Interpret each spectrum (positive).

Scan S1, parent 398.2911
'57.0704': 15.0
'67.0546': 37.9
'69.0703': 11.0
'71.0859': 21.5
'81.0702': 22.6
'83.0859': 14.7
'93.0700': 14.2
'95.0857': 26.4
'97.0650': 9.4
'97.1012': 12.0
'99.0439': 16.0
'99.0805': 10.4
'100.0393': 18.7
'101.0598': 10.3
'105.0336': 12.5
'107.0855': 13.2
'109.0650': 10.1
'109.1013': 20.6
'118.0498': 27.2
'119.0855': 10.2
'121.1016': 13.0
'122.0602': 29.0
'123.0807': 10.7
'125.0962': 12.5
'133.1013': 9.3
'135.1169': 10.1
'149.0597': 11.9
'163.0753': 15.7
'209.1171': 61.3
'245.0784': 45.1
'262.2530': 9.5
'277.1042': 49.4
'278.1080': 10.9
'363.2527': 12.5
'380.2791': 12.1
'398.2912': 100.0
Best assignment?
Composition C22H40NO5+; not identified further. (p = 0.99). Retention time: 4.0 min.

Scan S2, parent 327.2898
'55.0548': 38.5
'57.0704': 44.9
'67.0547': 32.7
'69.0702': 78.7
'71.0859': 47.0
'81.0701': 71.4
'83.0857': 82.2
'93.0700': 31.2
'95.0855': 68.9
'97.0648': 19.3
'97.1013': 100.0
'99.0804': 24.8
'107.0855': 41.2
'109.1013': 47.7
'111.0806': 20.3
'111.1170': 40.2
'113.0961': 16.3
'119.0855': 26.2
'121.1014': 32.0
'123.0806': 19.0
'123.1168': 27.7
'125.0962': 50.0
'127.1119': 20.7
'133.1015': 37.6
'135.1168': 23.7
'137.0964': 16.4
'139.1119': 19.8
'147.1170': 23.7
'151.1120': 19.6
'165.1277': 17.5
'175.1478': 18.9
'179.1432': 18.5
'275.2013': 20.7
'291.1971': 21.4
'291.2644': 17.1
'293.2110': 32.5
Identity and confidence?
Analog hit: FA 18:2;O | [M+H]+ | delta +30.0470 | +C2H6. That gives C20H38O3 ([M+H]+). The formula is firmer than the structure. Retention time: 4.0 min.

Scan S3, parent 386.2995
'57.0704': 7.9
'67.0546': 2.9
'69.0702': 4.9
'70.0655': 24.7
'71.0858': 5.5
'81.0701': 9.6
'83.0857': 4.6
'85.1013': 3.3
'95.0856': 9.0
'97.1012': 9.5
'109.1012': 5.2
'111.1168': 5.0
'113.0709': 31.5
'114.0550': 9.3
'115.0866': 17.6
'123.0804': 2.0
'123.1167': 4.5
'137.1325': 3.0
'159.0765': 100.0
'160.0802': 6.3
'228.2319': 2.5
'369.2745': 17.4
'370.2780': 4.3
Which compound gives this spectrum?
Level 2: Citrulline-C14:0 | C20H39N3O4 | [M+H]+ | CCCCCCCCCCCCCC(=O)NC(CCCNC(N)=O)C(=O)O The spectrum does not place double bonds or branches. Retention time: 3.8 min.

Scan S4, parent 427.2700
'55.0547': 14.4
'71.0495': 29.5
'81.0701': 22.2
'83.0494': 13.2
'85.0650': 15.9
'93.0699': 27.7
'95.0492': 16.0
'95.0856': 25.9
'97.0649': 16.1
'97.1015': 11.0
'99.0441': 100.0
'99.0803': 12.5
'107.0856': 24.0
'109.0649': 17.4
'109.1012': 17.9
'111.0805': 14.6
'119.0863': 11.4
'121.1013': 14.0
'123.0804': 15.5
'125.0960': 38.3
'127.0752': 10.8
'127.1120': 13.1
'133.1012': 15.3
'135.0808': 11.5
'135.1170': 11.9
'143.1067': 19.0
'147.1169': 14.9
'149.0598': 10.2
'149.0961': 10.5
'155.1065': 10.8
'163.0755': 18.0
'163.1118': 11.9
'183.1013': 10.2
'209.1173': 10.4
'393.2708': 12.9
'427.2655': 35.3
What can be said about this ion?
Best ion formula, uncertain: C23H39O7+. Another ion of the same compound would help confirm this. (p = 0.79). Retention time: 3.7 min.

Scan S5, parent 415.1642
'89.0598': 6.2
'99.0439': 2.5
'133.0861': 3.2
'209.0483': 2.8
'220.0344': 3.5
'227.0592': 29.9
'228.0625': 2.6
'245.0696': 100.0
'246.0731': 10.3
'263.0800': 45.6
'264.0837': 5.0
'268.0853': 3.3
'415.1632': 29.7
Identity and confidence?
No annotation. Retention time: 2.3 min.

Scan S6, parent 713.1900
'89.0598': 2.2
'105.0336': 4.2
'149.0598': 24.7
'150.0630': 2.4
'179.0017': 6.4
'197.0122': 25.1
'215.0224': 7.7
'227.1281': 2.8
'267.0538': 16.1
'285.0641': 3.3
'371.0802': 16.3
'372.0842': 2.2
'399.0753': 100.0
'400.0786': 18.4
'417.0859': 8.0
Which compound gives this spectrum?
Unassigned. Retention time: 3.9 min.

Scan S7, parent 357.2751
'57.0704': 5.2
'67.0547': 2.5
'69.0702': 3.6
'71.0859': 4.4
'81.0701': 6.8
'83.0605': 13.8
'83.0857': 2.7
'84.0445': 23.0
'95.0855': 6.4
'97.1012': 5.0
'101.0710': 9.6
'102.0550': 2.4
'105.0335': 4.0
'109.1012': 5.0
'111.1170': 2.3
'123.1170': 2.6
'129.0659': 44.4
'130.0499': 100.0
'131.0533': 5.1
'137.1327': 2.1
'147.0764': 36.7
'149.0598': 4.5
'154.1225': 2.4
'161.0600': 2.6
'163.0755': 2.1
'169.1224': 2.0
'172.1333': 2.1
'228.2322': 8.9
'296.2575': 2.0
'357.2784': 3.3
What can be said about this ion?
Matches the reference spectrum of Gln-C14:0. Formula C19H36N2O4, ion [M+H]+, structure CCCCCCCCCCCCCC(=O)NC(CCC(N)=O)C(=O)O. The spectrum does not place double bonds or branches. Retention time: 3.9 min.

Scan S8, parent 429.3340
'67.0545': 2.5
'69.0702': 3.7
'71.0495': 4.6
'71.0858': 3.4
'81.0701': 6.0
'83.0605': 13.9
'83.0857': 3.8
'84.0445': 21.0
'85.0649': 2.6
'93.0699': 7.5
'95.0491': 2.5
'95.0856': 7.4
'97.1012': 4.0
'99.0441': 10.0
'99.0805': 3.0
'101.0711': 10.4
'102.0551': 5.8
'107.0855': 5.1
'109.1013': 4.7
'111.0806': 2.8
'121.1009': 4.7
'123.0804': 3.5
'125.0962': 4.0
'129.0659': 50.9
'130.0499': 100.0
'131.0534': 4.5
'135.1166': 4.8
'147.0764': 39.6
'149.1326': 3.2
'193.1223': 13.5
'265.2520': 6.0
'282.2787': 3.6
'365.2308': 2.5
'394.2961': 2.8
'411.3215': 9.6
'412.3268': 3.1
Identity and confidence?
Likely formula C23H44N2O5 ([M+H]+, ion C23H45N2O5+). Class: Carboxylic acids and derivatives. (p = 0.97). Retention time: 3.8 min.

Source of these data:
Species: Homo sapiens
Mass spectrometer: Q Exactive
Study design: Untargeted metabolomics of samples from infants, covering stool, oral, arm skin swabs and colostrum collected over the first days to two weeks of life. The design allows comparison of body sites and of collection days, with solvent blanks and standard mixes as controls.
Run details: method: C18 reverse phase, positive ESI, Q Exactive; time: day 5; extract: ethanol-water (9:1); material: arm skin swab
Keywords: SEED, untargeted metabolomics, fecal
